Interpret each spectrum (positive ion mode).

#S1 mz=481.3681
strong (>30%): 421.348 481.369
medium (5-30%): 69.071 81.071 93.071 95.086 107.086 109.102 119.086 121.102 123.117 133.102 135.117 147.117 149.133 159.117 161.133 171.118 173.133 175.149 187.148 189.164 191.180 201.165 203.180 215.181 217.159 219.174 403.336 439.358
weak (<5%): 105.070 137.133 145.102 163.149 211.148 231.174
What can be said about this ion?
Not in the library, but it fragments like 2a-Acetoxy-3,22-stictandione (CC(=O)OC1CC2(C)C(CCC3(C)C2CCC2C4(C)CCC(C)(C)C(=O)C4CCC23C)C(C)(C)C1=O) offset by -18.0106 = -H2O. Ion formula C32H49O3+. Probably water lost: an anhydro form, or an in-source dehydration ion of the same compound; the site is not known. Treat the relationship as a lead only. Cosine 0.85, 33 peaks. RT 397 s.
Peak formulas, by exact mass: 69.071 C5H9+; 81.071 C6H9+; 93.071 C7H9+; 95.086 C7H11+; 105.070 C8H9+; 107.086 C8H11+; 109.102 C8H13+; 119.086 C9H11+; 123.117 C9H15+; 135.117 C10H15+; 137.133 C10H17+; 145.102 C11H13+; 147.117 C11H15+; 149.133 C11H17+; 159.117 C12H15+; 161.133 C12H17+; 163.149 C12H19+; 173.133 C13H17+; 175.149 C13H19+; 187.148 C14H19+; 189.164 C14H21+; 191.180 C14H23+; 201.165 C15H21+; 203.180 C15H23+; 215.181 C16H23+; 219.174 C15H23O+; 421.348 C30H45O+; 439.358 C30H47O2+; 481.369 precursor

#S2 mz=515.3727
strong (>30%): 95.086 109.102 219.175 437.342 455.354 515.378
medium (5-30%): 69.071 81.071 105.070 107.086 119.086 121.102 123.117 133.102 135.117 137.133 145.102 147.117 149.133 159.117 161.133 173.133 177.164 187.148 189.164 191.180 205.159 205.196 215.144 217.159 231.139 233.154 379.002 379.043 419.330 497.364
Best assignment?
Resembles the [M+H]+ spectrum of 2a-Acetoxy-3,22-stictandione (CC(=O)OC1CC2(C)C(CCC3(C)C2CCC2C4(C)CCC(C)(C)C(=O)C4CCC23C)C(C)(C)C1=O, m/z 499.3782); the precursor differs by +O. Ion C32H51O5+, neutral C32H50O5. The formula is firmer than the structure. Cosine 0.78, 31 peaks. RT 399 s.
Peak formulas, by exact mass: 69.071 C5H9+; 81.071 C6H9+; 95.086 C7H11+; 105.070 C8H9+; 107.086 C8H11+; 109.102 C8H13+; 119.086 C9H11+; 123.117 C9H15+; 135.117 C10H15+; 137.133 C10H17+; 145.102 C11H13+; 147.117 C11H15+; 149.133 C11H17+; 159.117 C12H15+; 161.133 C12H17+; 173.133 C13H17+; 189.164 C14H21+; 191.180 C14H23+; 205.159 C14H21O+; 215.144 C15H19O+; 217.159 C15H21O+; 219.175 C15H23O+; 437.342 C30H45O2+; 455.354 C30H47O3+; 515.378 precursor

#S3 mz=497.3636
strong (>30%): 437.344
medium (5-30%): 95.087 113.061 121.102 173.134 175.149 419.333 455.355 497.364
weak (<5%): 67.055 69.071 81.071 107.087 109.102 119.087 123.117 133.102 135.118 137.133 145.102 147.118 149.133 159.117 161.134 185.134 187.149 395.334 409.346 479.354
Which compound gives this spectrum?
The ion is C32H49O4+. (p = 1.00) May be an in-source fragment of S2. RT 401 s.
Peak formulas, by exact mass: 81.071 C6H9+; 95.087 C7H11+; 109.102 C8H13+; 113.061 C6H9O2+; 119.087 C9H11+; 173.134 C13H17+; 175.149 C13H19+; 187.149 C14H19+; 419.333 C30H43O+; 437.344 C30H45O2+; 455.355 C30H47O3+; 497.364 precursor

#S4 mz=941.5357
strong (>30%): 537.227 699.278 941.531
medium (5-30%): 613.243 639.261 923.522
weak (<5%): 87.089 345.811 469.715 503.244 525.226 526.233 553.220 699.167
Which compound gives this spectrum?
No annotation. RT 404 s.

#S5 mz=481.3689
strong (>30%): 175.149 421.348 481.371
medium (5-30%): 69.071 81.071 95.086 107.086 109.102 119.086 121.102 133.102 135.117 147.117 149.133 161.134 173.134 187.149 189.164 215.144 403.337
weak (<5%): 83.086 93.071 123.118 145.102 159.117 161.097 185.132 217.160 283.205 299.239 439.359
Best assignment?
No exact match. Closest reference: 4,5,9,9,13,20,20-heptamethyl-24-oxahexacyclo[17.3.2.0<1,18>.0<4,17>.0<5,14>.0< 8,13>]tetracos-10-yl acetate, CC(=O)OC1CCC2(C)C(CCC3(C)C2CCC2C4C5OCC4(CCC5(C)C)CCC23C)C1(C)C ([M+H-H2O]+ 467.3884), shifted by +13.9793 (+O -H2). Ion formula C32H49O3+. The link is tentative. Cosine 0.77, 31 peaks. RT 405 s.
Peak formulas, by exact mass: 69.071 C5H9+; 81.071 C6H9+; 83.086 C6H11+; 93.071 C7H9+; 95.086 C7H11+; 107.086 C8H11+; 109.102 C8H13+; 119.086 C9H11+; 123.118 C9H15+; 135.117 C10H15+; 145.102 C11H13+; 147.117 C11H15+; 149.133 C11H17+; 159.117 C12H15+; 161.097 C11H13O+; 161.134 C12H17+; 173.134 C13H17+; 175.149 C13H19+; 187.149 C14H19+; 189.164 C14H21+; 215.144 C15H19O+; 217.160 C15H21O+; 421.348 C30H45O+; 481.371 precursor

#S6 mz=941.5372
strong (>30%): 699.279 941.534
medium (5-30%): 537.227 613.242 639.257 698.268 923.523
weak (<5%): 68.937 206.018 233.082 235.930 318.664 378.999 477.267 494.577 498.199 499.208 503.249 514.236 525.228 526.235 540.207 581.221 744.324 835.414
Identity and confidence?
Unassigned. RT 407 s.

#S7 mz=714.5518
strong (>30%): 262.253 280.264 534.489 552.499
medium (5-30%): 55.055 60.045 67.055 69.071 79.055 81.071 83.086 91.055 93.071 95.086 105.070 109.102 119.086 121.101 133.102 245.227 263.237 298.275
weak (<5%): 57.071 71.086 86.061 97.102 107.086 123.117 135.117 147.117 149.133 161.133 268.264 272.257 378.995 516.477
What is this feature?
The ion is C40H76NO9+. (p = 0.97). RT 407 s.
Peak formulas, by exact mass: 55.055 C4H7+; 57.071 C4H9+; 60.045 C2H6NO+; 67.055 C5H7+; 69.071 C5H9+; 79.055 C6H7+; 81.071 C6H9+; 83.086 C6H11+; 91.055 C7H7+; 93.071 C7H9+; 95.086 C7H11+; 105.070 C8H9+; 109.102 C8H13+; 119.086 C9H11+; 147.117 C11H15+; 245.227 C18H29+; 262.253 C18H32N+; 263.237 C18H31O+; 280.264 C18H34NO+; 298.275 C18H36NO2+; 534.489 C34H64NO3+; 552.499 C34H66NO4+

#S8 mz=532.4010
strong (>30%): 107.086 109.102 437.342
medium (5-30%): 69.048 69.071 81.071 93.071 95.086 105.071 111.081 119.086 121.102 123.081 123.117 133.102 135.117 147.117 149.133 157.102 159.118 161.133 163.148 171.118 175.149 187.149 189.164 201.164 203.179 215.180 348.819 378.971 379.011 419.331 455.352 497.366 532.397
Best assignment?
Ion C32H54NO5+, likely [M+NH4]+ of C32H50O5; structure open. (p = 0.95). RT 408 s.
Peak formulas, by exact mass: 69.071 C5H9+; 81.071 C6H9+; 93.071 C7H9+; 95.086 C7H11+; 105.071 C8H9+; 107.086 C8H11+; 109.102 C8H13+; 111.081 C7H11O+; 119.086 C9H11+; 123.081 C8H11O+; 123.117 C9H15+; 135.117 C10H15+; 147.117 C11H15+; 149.133 C11H17+; 157.102 C12H13+; 159.118 C12H15+; 161.133 C12H17+; 163.148 C12H19+; 171.118 C13H15+; 175.149 C13H19+; 187.149 C14H19+; 189.164 C14H21+; 201.164 C15H21+; 203.179 C15H23+; 215.180 C16H23+; 437.342 C30H45O2+; 497.366 C32H49O4+; 532.397 precursor

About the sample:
Species: Ficus racemosa
MS platform: Q Exactive
Sample: material: leaves; extract: ethyl acetate (100%); method: Q Exactive, reverse phase C18, ESI positive
Project: sdiv ecometabolomics toydataset
